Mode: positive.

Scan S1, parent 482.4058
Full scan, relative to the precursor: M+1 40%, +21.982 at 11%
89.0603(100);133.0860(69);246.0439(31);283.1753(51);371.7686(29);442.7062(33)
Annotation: Likely formula C25H52O7 ([M+NH4]+, ion C25H56NO7+). Likely class: Organooxygen compounds. RT = 0.2 min Energy setting: 25.
Candidates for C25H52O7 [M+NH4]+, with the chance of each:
- CCCCCCCCCCCCCOCCOCCOCCOCCOCCOCCO: 30%
- CCCCCCCCCCCC(C)OCCOCCOCCOCCOCCOCCO (in silico): 4%
- CC(C)CCCCCCCCCCOCCOCCOCCOCCOCCOCCO: 3%
- none of these: 63%

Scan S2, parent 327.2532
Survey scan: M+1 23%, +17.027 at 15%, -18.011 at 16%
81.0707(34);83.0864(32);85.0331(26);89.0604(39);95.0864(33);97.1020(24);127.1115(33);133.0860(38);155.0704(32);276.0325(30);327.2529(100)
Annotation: Ion formula C19H35O4+; adduct and structure open. RT = 0.5 min Energy setting: 25.
Annotated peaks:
- 327.2529 precursor
- 155.0704 C8H11O3+
- 127.1115 C8H15O+
- 97.1020 C7H13+
- 95.0864 C7H11+
- 83.0864 C6H11+
- 81.0707 C6H9+

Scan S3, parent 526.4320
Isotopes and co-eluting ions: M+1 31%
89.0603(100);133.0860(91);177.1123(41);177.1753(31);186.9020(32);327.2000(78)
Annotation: Likely formula C27H56O8 ([M+NH4]+, ion C27H60NO8+). Likely class: Organooxygen compounds. RT = 0.7 min Energy setting: 25.
Candidates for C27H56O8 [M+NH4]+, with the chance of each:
- CCCCCCCCCCCCCOCCOCCOCCOCCOCCOCCOCCO: 19%
- CCCCCCCCCCCC(C)OCCOCCOCCOCCOCCOCCOCCO (in silico): 10%
- none of these: 71%

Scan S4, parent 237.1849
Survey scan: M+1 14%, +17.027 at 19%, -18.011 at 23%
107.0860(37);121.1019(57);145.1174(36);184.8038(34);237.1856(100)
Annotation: Ion formula C15H25O2+; adduct and structure open. RT = 0.7 min Energy setting: 25.
Annotated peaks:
- 237.1856 precursor
- 121.1019 C9H13+
- 107.0860 C8H11+
Candidates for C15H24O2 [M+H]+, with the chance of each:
- C=C(C)C(CCC1(C)C2CC3C(C2)C31C)OO: 13%
- CC1=CCCC2(C)C(OC=O)C(C)CCC12C: 9%
- alpha-Santaldiol, CC1(CCC=C(CO)CO)C2CC3C(C2)C31C: 7%
- none of these: 71%

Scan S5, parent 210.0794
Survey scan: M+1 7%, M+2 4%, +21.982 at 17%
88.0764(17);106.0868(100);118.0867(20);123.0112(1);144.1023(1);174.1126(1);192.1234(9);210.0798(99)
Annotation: Tentative composition C7H16NO4S+. RT = 0.8 min Energy setting: 25.
Annotated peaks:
- 210.0798 precursor
- 118.0867 C5H12NO2+ loss of C2H4O2S
- 106.0868 C4H12NO2+
- 88.0764 C4H10NO+
Candidates, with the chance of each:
- 3-[bis(2-hydroxyethyl)amino]propane-1-sulfonic acid, O=S(=O)(O)CCCN(CCO)CCO as [M+H-H2O]+: 25%
- 2-[bis(2-hydroxyethyl)amino]-3-sulfanylpropanoic acid, O=C(O)C(CS)N(CCO)CCO as [M+H]+: 9%
- none of these: 66%

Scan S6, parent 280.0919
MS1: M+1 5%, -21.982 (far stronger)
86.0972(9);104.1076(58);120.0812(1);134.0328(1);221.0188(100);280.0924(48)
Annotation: Best structure, with high confidence: Glycero-3-phosphocholine, C[N+](C)(C)CCOP(=O)([O-])OCC(O)CO (C8H20NO6P, [M+Na]+). Likely class: Glycerophospholipids. RT = 0.8 min Energy setting: 25.
Annotated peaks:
- 280.0924 precursor
- 221.0188 C5H11NaO6P+ loss of C3H9N
- 104.1076 C5H14NO+ choline
- 86.0972 C5H12N+
Candidates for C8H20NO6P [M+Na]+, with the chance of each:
- Glycero-3-phosphocholine, C[N+](C)(C)CCOP(=O)([O-])OCC(O)CO: 98%
- none of these: 2%

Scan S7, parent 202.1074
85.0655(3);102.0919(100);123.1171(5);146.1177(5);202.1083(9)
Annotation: Ion formula C9H16NO4+; adduct and structure open. RT = 0.8 min Energy setting: 25.
Annotated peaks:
- 202.1083 precursor
- 146.1177 C7H16NO2+ loss of C2O2
- 102.0919 C5H12NO+

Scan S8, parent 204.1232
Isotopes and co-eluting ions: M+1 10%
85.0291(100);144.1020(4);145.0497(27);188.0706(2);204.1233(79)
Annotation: Ion formula C9H18NO4+; adduct and structure open. Likely class: Carboxylic acids and derivatives. RT = 0.8 min Energy setting: 25.
Annotated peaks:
- 204.1233 precursor
- 145.0497 C6H9O4+ loss of C3H9N
- 85.0291 C4H5O2+

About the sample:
Organism: Homo sapiens
Acquired on: Thermo Q Exactive Orbitrap
Run details: a blank or control run
Medium: DMEM with 10% fetal bovine serum
Material: renal cancer cells
Method: positive ion mode
Genotype: control shRNA (shNC)
Extract: methanol-chloroform lipid extraction
Strain: RCC4
Title: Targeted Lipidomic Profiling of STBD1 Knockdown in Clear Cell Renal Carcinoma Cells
